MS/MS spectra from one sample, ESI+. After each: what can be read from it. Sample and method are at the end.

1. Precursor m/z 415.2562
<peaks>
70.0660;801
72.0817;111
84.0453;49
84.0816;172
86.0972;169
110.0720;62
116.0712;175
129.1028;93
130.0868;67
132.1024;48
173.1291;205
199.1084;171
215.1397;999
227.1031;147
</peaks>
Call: C19H35N4O6+; most likely C19H34N4O6 as [M+H]+. No structure assigned. Class: Polypeptides. It comes off at 9.8 min.
Ranked candidates for C19H34N4O6 [M+H]+: CCC(C)C(NC(=O)C(N)CO)C(=O)N1CCCC1C(=O)NC(C(=O)O)C(C)C (in silico) (0.08); CC(C)CC(NC(=O)C(N)CO)C(=O)N1CCCC1C(=O)NC(C(=O)O)C(C)C (in silico) (0.04); none of these (0.88)

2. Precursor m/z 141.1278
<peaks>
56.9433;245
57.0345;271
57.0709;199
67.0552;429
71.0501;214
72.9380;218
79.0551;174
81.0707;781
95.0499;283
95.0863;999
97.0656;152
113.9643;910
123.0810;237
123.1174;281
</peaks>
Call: C9H17O+; most likely C9H16O as [M+H]+. No structure assigned. It comes off at 6.2 min.

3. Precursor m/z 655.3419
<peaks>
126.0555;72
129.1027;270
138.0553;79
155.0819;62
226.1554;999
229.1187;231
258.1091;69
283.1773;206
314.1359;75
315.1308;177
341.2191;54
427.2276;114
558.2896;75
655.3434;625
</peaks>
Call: C28H47N8O10+; most likely C28H46N8O10 as [M+H]+. No structure assigned. Class: Polypeptides. It comes off at 9.1 min.
Ranked candidates for C28H46N8O10 [M+H]+: CC(=O)NC(C)C(=O)NC(CO)C(=O)NCC(=O)NCC(=O)N1CCCC1C(=O)NC(CCCCN)C(=O)N1CCCC1C(=O)O (in silico) (0.20); none of these (0.80)

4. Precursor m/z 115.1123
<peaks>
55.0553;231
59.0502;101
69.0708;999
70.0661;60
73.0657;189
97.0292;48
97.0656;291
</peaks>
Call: C7H15O+; most likely C7H14O as [M+H]+. No structure assigned. Class: Organooxygen compounds. It comes off at 5.9 min.

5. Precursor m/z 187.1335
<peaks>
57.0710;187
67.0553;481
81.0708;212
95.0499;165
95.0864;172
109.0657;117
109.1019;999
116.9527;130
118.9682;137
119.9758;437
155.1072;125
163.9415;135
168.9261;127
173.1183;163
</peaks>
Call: C10H19O3+; most likely C10H18O3 as [M+H]+. No structure assigned. It comes off at 6.4 min.

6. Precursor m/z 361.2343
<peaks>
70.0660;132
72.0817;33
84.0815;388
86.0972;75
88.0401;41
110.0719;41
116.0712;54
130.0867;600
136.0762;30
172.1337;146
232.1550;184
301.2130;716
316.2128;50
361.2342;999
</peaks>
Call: C17H33N2O6+; most likely C17H32N2O6 as [M+H]+. No structure assigned. It comes off at 9.8 min.

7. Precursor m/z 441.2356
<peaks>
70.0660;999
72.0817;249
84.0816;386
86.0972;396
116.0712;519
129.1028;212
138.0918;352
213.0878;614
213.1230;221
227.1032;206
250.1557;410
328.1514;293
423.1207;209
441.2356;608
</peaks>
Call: C20H33N4O7+; most likely C20H32N4O7 as [M+H]+. No structure assigned. It comes off at 9.8 min.

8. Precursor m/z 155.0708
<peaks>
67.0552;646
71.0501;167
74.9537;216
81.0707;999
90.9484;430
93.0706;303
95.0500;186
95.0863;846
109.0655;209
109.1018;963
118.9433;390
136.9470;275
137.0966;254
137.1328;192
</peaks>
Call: Ion formula C8H11O3+; adduct and structure open. Possibly formed in the source. It comes off at 6.7 min.

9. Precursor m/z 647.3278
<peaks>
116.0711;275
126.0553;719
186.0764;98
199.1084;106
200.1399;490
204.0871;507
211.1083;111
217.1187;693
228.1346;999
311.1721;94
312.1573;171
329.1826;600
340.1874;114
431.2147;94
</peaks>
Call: C27H47N6O12+; most likely C27H46N6O12 as [M+H]+. No structure assigned. It comes off at 9.6 min.
Ranked candidates for C27H46N6O12 [M+H]+: CC(=O)NC1C(NC(=O)CC(N)C(=O)NC(CC(C)C)C(=O)NC(C(=O)N2CCCC2C(=O)O)C(C)O)OC(CO)C(O)C1O (in silico) (0.14); none of these (0.86)

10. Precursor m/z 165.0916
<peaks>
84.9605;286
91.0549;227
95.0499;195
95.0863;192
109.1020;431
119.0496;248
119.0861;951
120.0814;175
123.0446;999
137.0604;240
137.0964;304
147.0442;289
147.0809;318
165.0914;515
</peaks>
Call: Precursor ion composition C10H13O2+; no structure assigned. It comes off at 6.7 min.

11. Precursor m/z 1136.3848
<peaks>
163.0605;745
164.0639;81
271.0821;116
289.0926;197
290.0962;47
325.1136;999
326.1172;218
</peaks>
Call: Unknown. It comes off at 9.1 min.

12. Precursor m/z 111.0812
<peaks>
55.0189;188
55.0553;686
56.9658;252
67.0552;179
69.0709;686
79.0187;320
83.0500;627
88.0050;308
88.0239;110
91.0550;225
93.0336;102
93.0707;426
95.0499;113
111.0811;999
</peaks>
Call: Ion formula C7H11O+; adduct and structure open. It comes off at 8.6 min.

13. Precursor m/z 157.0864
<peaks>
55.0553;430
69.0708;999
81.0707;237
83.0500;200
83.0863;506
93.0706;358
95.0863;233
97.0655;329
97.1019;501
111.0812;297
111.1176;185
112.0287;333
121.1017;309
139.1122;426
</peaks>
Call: Ion formula C8H13O3+; adduct and structure open. It comes off at 6.0 min.

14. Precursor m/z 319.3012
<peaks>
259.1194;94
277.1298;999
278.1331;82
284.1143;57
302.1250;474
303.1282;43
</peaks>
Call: No annotation. It comes off at 9.8 min.

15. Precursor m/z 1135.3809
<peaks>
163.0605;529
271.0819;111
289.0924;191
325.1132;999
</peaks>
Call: Unassigned. It comes off at 9.0 min.

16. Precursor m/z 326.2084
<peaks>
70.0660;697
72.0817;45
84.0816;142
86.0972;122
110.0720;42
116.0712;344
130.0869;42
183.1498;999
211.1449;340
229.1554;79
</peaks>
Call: C16H28N3O4+; most likely C16H27N3O4 as [M+H]+. No structure assigned. It comes off at 9.9 min.
Ranked candidates for C16H27N3O4 [M+H]+: Pro-Ile-Pro, CCC(C)C(NC(=O)C1CCCN1)C(=O)N1CCCC1C(=O)O (0.08); Ile-Pro-Pro, CCC(C)C(N)C(=O)N1CCCC1C(=O)N1CCCC1C(=O)O (0.08); none of these (0.84)

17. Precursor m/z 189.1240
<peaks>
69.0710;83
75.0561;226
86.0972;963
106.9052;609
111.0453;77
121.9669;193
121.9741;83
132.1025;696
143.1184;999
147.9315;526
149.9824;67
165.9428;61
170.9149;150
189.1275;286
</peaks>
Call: C8H17N2O3+; most likely C8H16N2O3 as [M+H]+. No structure assigned. Class: Carboxylic acids and derivatives. It comes off at 6.4 min.

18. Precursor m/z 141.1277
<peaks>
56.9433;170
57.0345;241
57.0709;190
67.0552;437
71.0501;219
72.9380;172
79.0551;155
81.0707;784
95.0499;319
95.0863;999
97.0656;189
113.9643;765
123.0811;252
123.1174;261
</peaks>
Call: C9H17O+; most likely C9H16O as [M+H]+. No structure assigned. It comes off at 7.0 min.

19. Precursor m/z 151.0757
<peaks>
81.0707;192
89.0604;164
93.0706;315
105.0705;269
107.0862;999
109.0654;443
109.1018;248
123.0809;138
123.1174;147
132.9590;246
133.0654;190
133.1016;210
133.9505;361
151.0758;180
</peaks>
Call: Ion formula C9H11O2+; adduct and structure open. It comes off at 7.0 min.

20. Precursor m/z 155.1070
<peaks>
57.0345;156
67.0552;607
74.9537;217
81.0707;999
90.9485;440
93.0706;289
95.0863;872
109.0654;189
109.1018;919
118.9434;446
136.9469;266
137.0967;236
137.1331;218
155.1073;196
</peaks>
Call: Ion formula C9H15O2+; adduct and structure open. It comes off at 6.6 min.

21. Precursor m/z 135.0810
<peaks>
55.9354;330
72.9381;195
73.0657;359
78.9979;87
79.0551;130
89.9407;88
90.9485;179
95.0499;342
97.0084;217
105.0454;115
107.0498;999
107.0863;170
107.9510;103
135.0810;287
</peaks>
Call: Ion formula C9H11O+; adduct and structure open. It comes off at 8.0 min.

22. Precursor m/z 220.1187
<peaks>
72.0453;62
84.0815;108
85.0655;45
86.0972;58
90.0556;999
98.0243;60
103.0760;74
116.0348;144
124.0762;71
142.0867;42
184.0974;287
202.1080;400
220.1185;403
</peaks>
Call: pantothenic acid, C9H17NO5, [M+H]+, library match (level 2). SMILES CC(C)(CO)C(O)C(=O)NCCC(=O)O. Class: Organooxygen compounds. It comes off at 9.5 min.

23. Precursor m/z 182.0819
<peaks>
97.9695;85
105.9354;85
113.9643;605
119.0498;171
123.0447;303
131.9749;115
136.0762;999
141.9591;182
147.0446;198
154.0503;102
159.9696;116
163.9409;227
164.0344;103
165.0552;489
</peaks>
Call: C9H11NO3, seen as [M+H]+; assigned to Tyrosine, NC(Cc1ccc(O)cc1)C(=O)O. Class: Carboxylic acids and derivatives. It comes off at 8.0 min.
Ranked candidates for C9H11NO3 [M+H]+: Tyrosine, NC(Cc1ccc(O)cc1)C(=O)O (0.91); none of these (0.09)

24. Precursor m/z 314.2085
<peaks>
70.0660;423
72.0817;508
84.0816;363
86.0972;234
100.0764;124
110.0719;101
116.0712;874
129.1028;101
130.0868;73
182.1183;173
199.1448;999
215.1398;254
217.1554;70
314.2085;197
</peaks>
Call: C15H28N3O4+; most likely C15H27N3O4 as [M+H]+. No structure assigned. It comes off at 9.6 min.

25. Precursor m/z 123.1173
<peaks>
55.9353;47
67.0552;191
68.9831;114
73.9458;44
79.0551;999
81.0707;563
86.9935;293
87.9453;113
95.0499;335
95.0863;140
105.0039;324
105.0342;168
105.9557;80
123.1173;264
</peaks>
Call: Ion formula C9H15+; adduct and structure open. This ion alone may not settle the call. It comes off at 6.4 min.

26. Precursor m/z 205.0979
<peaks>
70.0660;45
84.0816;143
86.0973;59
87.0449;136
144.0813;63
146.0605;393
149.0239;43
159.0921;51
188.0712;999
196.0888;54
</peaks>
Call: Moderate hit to Tryptophan, NC(Cc1c[nH]c2ccccc12)C(=O)O; C11H12N2O2 as [M+H]+. The formula is firmer than the structure. The spectrum does not separate it from O=C(O)CNCc1c[nH]c2ccccc12. (Indoles and derivatives). It comes off at 9.7 min.

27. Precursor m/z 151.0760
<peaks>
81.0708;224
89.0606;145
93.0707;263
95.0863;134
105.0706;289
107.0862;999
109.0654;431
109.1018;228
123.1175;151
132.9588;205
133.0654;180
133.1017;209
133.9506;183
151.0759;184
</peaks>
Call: Ion formula C9H11O2+; adduct and structure open. It comes off at 7.8 min.

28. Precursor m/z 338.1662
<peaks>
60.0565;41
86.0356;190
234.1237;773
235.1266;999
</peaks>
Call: No annotation. It comes off at 9.8 min.

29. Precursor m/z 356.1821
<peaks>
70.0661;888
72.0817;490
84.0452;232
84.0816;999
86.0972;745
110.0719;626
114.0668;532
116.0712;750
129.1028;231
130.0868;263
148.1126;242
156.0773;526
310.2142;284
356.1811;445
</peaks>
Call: Ion formula C16H26N3O6+; adduct and structure open. It comes off at 9.8 min.

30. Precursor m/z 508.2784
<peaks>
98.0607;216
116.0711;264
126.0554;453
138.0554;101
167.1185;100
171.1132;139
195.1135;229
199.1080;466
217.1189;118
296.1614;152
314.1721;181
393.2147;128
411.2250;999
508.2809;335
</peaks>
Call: C24H38N5O7+; most likely C24H37N5O7 as [M+H]+. No structure assigned. Class: Polypeptides. It comes off at 9.4 min.
Ranked candidates for C24H37N5O7 [M+H]+: CC(O)C(NC(=O)C1CCCN1C(=O)C1CCCN1C(=O)C1CCCN1)C(=O)N1CCCC1C(=O)O (in silico) (0.13); CC(O)C(NC(=O)C1CCCN1C(=O)C1CCCN1)C(=O)N1CCCC1C(=O)N1CCCC1C(=O)O (0.10); none of these (0.77)

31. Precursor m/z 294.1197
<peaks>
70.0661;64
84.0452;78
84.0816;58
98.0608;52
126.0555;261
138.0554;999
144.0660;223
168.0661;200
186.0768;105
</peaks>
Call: Level 2: N-Acetylmuramic Acid | C11H19NO8 | [M+H]+ | CC(O)=NC1C(O)OC(CO)C(O)C1OC(C)C(=O)O Stereochemistry is not determined. Class: Organic oxygen compounds > Organooxygen compounds. It comes off at 7.4 min.

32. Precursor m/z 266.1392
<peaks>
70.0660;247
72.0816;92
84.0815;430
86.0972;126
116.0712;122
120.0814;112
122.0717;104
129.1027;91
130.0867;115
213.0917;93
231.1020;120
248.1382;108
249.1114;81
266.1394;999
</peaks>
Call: Ion formula C14H20NO4+; adduct and structure open. It comes off at 9.9 min.

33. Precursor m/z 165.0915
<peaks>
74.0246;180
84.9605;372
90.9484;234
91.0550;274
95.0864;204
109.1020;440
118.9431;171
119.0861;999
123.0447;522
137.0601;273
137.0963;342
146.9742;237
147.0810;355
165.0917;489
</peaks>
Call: The ion is best explained as C10H13O2+. It comes off at 5.9 min.

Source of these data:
Sample origin: Mus musculus
MS platform: Q-Exactive
Study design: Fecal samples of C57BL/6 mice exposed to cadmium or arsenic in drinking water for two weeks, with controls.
Sample: strain: C57BL/6; material: feces; medium: drinking water; method: nanoLC Q-Exactive positive DDA; time: 2 weeks exposure
Title: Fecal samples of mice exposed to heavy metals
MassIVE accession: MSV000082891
